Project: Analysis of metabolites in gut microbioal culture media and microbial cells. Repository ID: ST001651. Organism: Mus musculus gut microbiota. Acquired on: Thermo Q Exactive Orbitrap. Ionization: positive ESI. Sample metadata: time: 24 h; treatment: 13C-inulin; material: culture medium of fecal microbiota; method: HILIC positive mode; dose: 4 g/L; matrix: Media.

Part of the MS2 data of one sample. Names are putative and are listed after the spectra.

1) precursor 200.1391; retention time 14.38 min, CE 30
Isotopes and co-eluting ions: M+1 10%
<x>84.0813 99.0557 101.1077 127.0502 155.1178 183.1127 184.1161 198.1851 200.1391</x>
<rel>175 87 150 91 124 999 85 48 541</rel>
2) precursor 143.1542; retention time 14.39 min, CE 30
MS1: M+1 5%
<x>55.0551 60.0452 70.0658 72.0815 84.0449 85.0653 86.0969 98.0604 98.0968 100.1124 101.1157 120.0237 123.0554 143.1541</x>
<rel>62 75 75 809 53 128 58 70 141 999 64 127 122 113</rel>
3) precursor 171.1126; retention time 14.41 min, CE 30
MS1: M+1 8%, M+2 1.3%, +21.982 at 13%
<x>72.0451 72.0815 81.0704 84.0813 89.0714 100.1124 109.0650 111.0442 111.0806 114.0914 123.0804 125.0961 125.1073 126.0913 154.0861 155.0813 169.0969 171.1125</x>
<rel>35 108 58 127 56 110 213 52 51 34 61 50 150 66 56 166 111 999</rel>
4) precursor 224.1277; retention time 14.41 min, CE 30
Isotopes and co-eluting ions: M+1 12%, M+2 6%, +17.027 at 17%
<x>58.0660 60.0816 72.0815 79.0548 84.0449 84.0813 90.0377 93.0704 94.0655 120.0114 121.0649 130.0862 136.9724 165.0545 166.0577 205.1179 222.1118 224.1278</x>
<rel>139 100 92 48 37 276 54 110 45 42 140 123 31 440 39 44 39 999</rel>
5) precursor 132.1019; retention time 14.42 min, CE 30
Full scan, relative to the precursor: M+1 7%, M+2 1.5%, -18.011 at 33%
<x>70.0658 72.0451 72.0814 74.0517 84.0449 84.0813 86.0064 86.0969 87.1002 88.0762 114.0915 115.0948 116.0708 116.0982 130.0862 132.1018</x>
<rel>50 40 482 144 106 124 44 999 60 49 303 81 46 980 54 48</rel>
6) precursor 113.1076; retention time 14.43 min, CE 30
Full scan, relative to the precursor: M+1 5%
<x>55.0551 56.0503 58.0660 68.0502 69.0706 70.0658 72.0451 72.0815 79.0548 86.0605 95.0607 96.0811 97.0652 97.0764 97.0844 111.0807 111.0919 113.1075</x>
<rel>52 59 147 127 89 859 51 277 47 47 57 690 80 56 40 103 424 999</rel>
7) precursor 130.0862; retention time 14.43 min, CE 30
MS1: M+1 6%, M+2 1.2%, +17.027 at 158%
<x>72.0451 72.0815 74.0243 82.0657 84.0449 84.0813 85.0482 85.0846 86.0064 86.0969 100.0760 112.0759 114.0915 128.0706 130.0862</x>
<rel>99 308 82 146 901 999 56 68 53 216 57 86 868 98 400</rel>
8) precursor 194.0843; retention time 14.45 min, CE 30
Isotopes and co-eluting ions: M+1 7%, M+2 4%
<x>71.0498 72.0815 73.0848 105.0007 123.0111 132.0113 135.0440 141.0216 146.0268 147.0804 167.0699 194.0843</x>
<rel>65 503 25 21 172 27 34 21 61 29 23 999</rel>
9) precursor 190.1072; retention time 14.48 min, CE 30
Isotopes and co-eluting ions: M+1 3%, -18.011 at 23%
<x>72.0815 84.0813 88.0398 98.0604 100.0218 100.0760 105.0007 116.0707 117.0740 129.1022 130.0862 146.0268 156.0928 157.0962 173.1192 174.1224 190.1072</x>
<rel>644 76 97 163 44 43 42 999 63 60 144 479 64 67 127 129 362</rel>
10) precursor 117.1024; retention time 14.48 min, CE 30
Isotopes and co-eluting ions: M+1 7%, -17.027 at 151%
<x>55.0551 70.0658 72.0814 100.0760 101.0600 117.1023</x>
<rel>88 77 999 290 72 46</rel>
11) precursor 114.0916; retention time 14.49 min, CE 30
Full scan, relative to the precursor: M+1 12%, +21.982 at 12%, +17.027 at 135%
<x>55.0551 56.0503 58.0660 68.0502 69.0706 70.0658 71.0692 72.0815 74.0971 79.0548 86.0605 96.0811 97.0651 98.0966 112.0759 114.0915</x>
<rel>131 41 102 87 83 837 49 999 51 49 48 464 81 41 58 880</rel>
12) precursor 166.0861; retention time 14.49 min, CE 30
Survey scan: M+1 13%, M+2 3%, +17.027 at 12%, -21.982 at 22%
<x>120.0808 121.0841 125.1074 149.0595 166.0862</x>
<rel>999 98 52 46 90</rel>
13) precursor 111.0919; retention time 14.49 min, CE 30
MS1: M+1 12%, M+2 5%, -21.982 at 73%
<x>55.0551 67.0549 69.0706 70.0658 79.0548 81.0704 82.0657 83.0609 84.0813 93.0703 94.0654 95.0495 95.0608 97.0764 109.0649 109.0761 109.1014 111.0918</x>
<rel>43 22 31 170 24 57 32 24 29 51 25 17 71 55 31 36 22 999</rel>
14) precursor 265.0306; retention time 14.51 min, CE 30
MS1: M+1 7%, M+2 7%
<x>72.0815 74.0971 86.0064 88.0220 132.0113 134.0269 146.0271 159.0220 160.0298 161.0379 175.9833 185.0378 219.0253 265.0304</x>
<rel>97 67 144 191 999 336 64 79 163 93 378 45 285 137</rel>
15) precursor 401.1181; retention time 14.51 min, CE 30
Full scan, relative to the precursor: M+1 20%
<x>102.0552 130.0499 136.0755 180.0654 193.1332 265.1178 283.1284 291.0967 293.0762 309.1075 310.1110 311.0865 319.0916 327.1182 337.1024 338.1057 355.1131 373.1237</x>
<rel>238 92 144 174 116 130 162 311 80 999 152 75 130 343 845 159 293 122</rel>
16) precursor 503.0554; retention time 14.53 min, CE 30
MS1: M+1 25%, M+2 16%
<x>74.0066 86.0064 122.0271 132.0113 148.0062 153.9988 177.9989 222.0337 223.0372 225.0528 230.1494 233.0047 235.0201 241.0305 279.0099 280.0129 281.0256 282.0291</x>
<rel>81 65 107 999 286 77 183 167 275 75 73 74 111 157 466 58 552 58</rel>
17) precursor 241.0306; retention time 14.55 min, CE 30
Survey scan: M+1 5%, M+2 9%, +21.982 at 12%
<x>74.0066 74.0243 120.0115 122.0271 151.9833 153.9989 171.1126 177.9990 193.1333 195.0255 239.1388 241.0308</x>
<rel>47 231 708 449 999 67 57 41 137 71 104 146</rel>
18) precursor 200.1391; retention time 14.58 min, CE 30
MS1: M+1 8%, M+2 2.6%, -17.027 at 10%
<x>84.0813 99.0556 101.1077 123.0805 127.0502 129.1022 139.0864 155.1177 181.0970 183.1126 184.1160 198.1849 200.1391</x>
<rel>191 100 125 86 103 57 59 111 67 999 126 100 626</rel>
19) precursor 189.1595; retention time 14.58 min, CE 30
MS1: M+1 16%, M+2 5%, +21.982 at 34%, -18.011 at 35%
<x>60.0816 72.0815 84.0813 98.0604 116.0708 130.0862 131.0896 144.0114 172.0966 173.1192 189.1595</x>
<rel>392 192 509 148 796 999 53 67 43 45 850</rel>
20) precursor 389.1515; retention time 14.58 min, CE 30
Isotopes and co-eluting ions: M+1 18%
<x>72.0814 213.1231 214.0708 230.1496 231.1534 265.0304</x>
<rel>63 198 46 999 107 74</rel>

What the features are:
1 (200.1391): The ion is C9H18N3O2+. Estimated probability 1.00.
Peak formulas, by exact mass: 200.1391 C9H18N3O2+ precursor | 183.1127 C9H15N2O2+ (NH3 lost) | 155.1178 C8H15N2O+ (CH3NO lost) | 127.0502 C5H7N2O2+ (C4H11N lost) | 101.1077 C5H13N2+ (C4H5NO2 lost) | 99.0557 C4H7N2O+ | 84.0813 C5H10N+
Ranked candidates for C9H17N3O2 [M+H]+: 3-(4-aminobutyl)-6-methylpiperazine-2,5-dione, CC1NC(=O)C(CCCCN)NC1=O: 0.42 | other: 0.58
2 (143.1542): The ion is C8H19N2+. Estimated probability 0.99.
Peak formulas, by exact mass: 143.1541 C8H19N2+ precursor | 100.1124 C6H14N+ (C2H5N lost) | 98.0968 C6H12N+ (C2H7N lost) | 86.0969 C5H12N+ (C3H7N lost) | 72.0815 C4H10N+ (C4H9N lost) | 70.0658 C4H8N+ (C4H11N lost) | 55.0551 C4H7+ (C4H12N2 lost)
3 (171.1126): The ion is C8H15N2O2+. Estimated probability 0.99.
Peak formulas, by exact mass: 171.1125 C8H15N2O2+ precursor | 155.0813 C7H11N2O2+ (CH4 lost) | 154.0861 C8H12NO2+ (NH3 lost) | 126.0913 C7H12NO+ (CH3NO lost) | 125.1073 C7H13N2+ (CH2O2 lost) | 114.0914 C6H12NO+ (C2H3NO lost) | 111.0806 C7H11O+ (CH4N2O lost) | 111.0442 C6H7O2+ (C2H8N2 lost) | 109.0650 C7H9O+ (CH6N2O lost) | 100.1124 C6H14N+ (C2HNO2 lost) | 89.0714 C3H9N2O+ (C5H6O lost) | 84.0813 C5H10N+ (C3H5NO2 lost) | 81.0704 C6H9+ (C2H6N2O2 lost) | 72.0815 C4H10N+ (C4H5NO2 lost) | 72.0451 C3H6NO+ (C5H9NO lost)
4 (224.1277): The ion is C12H18NO3+. Estimated probability 0.99.
Peak formulas, by exact mass: 224.1278 C12H18NO3+ precursor | 165.0545 C9H9O3+ (C3H9N lost) | 130.0862 C6H12NO2+ (C6H6O lost) | 121.0649 C8H9O+ | 94.0655 C6H8N+ | 93.0704 C7H9+ | 84.0813 C5H10N+ | 84.0449 C4H6NO+ | 79.0548 C6H7+ | 72.0815 C4H10N+ | 60.0816 C3H10N+ | 58.0660 C3H8N+
5 (132.1019): Likely formula C6H13NO2 ([M+H]+, ion C6H14NO2+). Estimated probability 0.95.
Peak formulas, by exact mass: 132.1018 C6H14NO2+ precursor | 116.0708 C5H10NO2+ (CH4 lost) | 114.0915 C6H12NO+ (H2O lost) | 88.0762 C4H10NO+ (C2H4O lost) | 86.0969 C5H12N+ (CH2O2 lost) | 84.0813 C5H10N+ (CH4O2 lost) | 84.0449 C4H6NO+ (C2H8O lost) | 72.0814 C4H10N+ (C2H4O2 lost) | 72.0451 C3H6NO+ (C3H8O lost) | 70.0658 C4H8N+ (C2H6O2 lost)
6 (113.1076): The ion is C6H13N2+.
Peak formulas, by exact mass: 113.1075 C6H13N2+ precursor | 97.0764 C5H9N2+ (CH4 lost) | 96.0811 C6H10N+ (NH3 lost) | 72.0815 C4H10N+ (C2H3N lost) | 70.0658 C4H8N+ (C2H5N lost) | 69.0706 C5H9+ (CH4N2 lost) | 68.0502 C4H6N+ (C2H7N lost) | 58.0660 C3H8N+ (C3H5N lost) | 56.0503 C3H6N+ (C3H7N lost) | 55.0551 C4H7+ (C2H6N2 lost)
7 (130.0862): The ion is C6H12NO2+.
Peak formulas, by exact mass: 130.0862 C6H12NO2+ precursor | 112.0759 C6H10NO+ (H2O lost) | 100.0760 C5H10NO+ (CH2O lost) | 86.0969 C5H12N+ (CO2 lost) | 84.0813 C5H10N+ (CH2O2 lost) | 84.0449 C4H6NO+ (C2H6O lost) | 82.0657 C5H8N+ (CH4O2 lost) | 74.0243 C2H4NO2+ (C4H8 lost) | 72.0815 C4H10N+ (C2H2O2 lost) | 72.0451 C3H6NO+ (C3H6O lost)
8 (194.0843): The ion is C7H16NO3S+.
Peak formulas, by exact mass: 194.0843 C7H16NO3S+ precursor | 146.0268 C5H8NO2S+ (C2H8O lost) | 132.0113 C4H6NO2S+ (C3H10O lost) | 123.0111 C3H7O3S+ (C4H9N lost) | 105.0007 C3H5O2S+ (C4H11NO lost) | 72.0815 C4H10N+ | 71.0498 C4H7O+
Ranked candidates: C=C[N+](C)(C)CCCS(=O)(=O)O as [M]+ (in silico): 0.15 | 3-[2-hydroxypropyl(methyl)amino]propane-1-sulfonic acid, CC(O)CN(C)CCCS(=O)(=O)O as [M+H-H2O]+: 0.08 | C[N+](C)(CCO)CCCS(=O)(=O)[O-] as [M+H-H2O]+: 0.06 | other: 0.71
9 (190.1072): The ion is C8H16NO4+. Class: Carboxylic acids and derivatives.
Peak formulas, by exact mass: 190.1072 C8H16NO4+ precursor | 130.0862 C6H12NO2+ (C2H4O2 lost) | 116.0707 C5H10NO2+ (C3H6O2 lost) | 100.0760 C5H10NO+ (C3H6O3 lost) | 98.0604 C5H8NO+ (C3H8O3 lost) | 88.0398 C3H6NO2+ | 84.0813 C5H10N+ | 72.0815 C4H10N+
10 (117.1024): The ion is C5H13N2O+. Estimated probability 1.00.
Peak formulas, by exact mass: 117.1023 C5H13N2O+ precursor | 100.0760 C5H10NO+ (NH3 lost) | 72.0814 C4H10N+ (CH3NO lost) | 70.0658 C4H8N+ (CH5NO lost) | 55.0551 C4H7+ (CH6N2O lost)
Ranked candidates for C5H12N2O [M+H]+: N-(4-aminobutyl)formamide, NCCCCNC=O (in silico): 0.13 | other: 0.87
11 (114.0916): The ion is C6H12NO+. Estimated probability 1.00.
Peak formulas, by exact mass: 114.0915 C6H12NO+ precursor | 97.0651 C6H9O+ (NH3 lost) | 96.0811 C6H10N+ (H2O lost) | 86.0605 C4H8NO+ (C2H4 lost) | 79.0548 C6H7+ (H2O + NH3 lost) | 72.0815 C4H10N+ (C2H2O lost) | 70.0658 C4H8N+ (C2H4O lost) | 69.0706 C5H9+ (CH3NO lost) | 68.0502 C4H6N+ (C2H6O lost) | 58.0660 C3H8N+ (C3H4O lost) | 56.0503 C3H6N+ (C3H6O lost) | 55.0551 C4H7+ (C2H5NO lost)
12 (166.0861): [M+H]+ of C9H11NO2: Phenylalanine, NC(Cc1ccccc1)C(=O)O. Class: Carboxylic acids and derivatives. Estimated probability 0.90.
Peak formulas, by exact mass: 166.0862 C9H12NO2+ precursor | 149.0595 C9H9O2+ (NH3 lost) | 120.0808 C8H10N+ phenylalanine immonium
Ranked candidates for C9H11NO2 [M+H]+: Phenylalanine, NC(Cc1ccccc1)C(=O)O: 0.90 | other: 0.10
13 (111.0919): The ion is C6H11N2+. Estimated probability 1.00.
Peak formulas, by exact mass: 111.0918 C6H11N2+ precursor | 97.0764 C5H9N2+ (CH2 lost) | 95.0608 C5H7N2+ (CH4 lost) | 94.0654 C6H8N+ (NH3 lost) | 84.0813 C5H10N+ (HCN lost) | 83.0609 C4H7N2+ (C2H4 lost) | 82.0657 C5H8N+ (CH3N lost) | 70.0658 C4H8N+ (C2H3N lost) | 69.0706 C5H9+ (CH2N2 lost) | 67.0549 C5H7+ (CH4N2 lost) | 55.0551 C4H7+ (C2H4N2 lost)
14 (265.0306): The ion is C8H13N2O4S2+.
Peak formulas, by exact mass: 265.0304 C8H13N2O4S2+ precursor | 219.0253 C7H11N2O2S2+ (CH2O2 lost) | 185.0378 C7H9N2O2S+ (CH4O2S lost) | 175.9833 C5H6NO2S2+ (C3H7NO2 lost) | 161.0379 C5H9N2O2S+ | 159.0220 C5H7N2O2S+ | 146.0271 C5H8NO2S+ | 134.0269 C4H8NO2S+ | 132.0113 C4H6NO2S+ | 88.0220 C3H6NS+ | 86.0064 C3H4NS+ | 72.0815 C4H10N+
15 (401.1181): C16H21N2O10+ fits the precursor and fragments; [M+H]+ of C16H20N2O10. Structure not assigned.
Peak formulas, by exact mass: 373.1237 C15H21N2O9+ (CO lost) | 355.1131 C15H19N2O8+ (CH2O2 lost) | 337.1024 C15H17N2O7+ (CH2O2 + H2O lost) | 327.1182 C14H19N2O7+ (C2H2O3 lost) | 319.0916 C15H15N2O6+ (CH6O4 lost) | 311.0865 C13H15N2O7+ (C3H6O3 lost) | 309.1075 C14H17N2O6+ (C2H4O4 lost) | 293.0762 C13H13N2O6+ | 291.0967 C14H15N2O5+ | 283.1284 C13H19N2O5+ | 265.1178 C13H17N2O4+ | 193.1332 C11H17N2O+ | 180.0654 C9H10NO3+ | 136.0755 C8H10NO+ | 130.0499 C5H8NO3+ | 102.0552 C4H8NO2+
16 (503.0554): Unassigned.
17 (241.0306): Putatively Cystine (C6H12N2O4S2, [M+H]+): NC(CSSCC(N)C(=O)O)C(=O)O Co-elutes with 16, which gives this ion as a fragment: possibly formed in the source.
Peak formulas, by exact mass: 241.0308 C6H13N2O4S2+ precursor | 195.0255 C5H11N2O2S2+ (CH2O2 lost) | 177.9990 C5H8NO2S2+ (CH5NO2 lost) | 153.9989 C3H8NO2S2+ (C3H5NO2 lost) | 151.9833 C3H6NO2S2+ (C3H7NO2 lost) | 122.0271 C3H8NO2S+ | 120.0115 C3H6NO2S+ | 74.0243 C2H4NO2+ | 74.0066 C2H4NS+
18 (200.1391): The ion is C9H18N3O2+. Estimated probability 0.94.
Peak formulas, by exact mass: 200.1391 C9H18N3O2+ precursor | 183.1126 C9H15N2O2+ (NH3 lost) | 155.1177 C8H15N2O+ (CH3NO lost) | 139.0864 C7H11N2O+ (C2H7NO lost) | 129.1022 C6H13N2O+ (C3H5NO lost) | 127.0502 C5H7N2O2+ (C4H11N lost) | 123.0805 C8H11O+ (CH7N3O lost) | 101.1077 C5H13N2+ (C4H5NO2 lost) | 99.0556 C4H7N2O+ | 84.0813 C5H10N+
19 (189.1595): The ion is C9H21N2O2+. Estimated probability 1.00.
Peak formulas, by exact mass: 189.1595 C9H21N2O2+ precursor | 130.0862 C6H12NO2+ (C3H9N lost) | 116.0708 C5H10NO2+ (C4H11N lost) | 98.0604 C5H8NO+ (C4H13NO lost) | 84.0813 C5H10N+ | 72.0815 C4H10N+ | 60.0816 C3H10N+
Ranked candidates for C9H20N2O2 [M+H]+: Nepsilon,nepsilon,nepsilon-trimethyllysine, C[N+](C)(C)CCCCC(N)C(=O)[O-]: 0.30 | other: 0.70
20 (389.1515): No annotation.
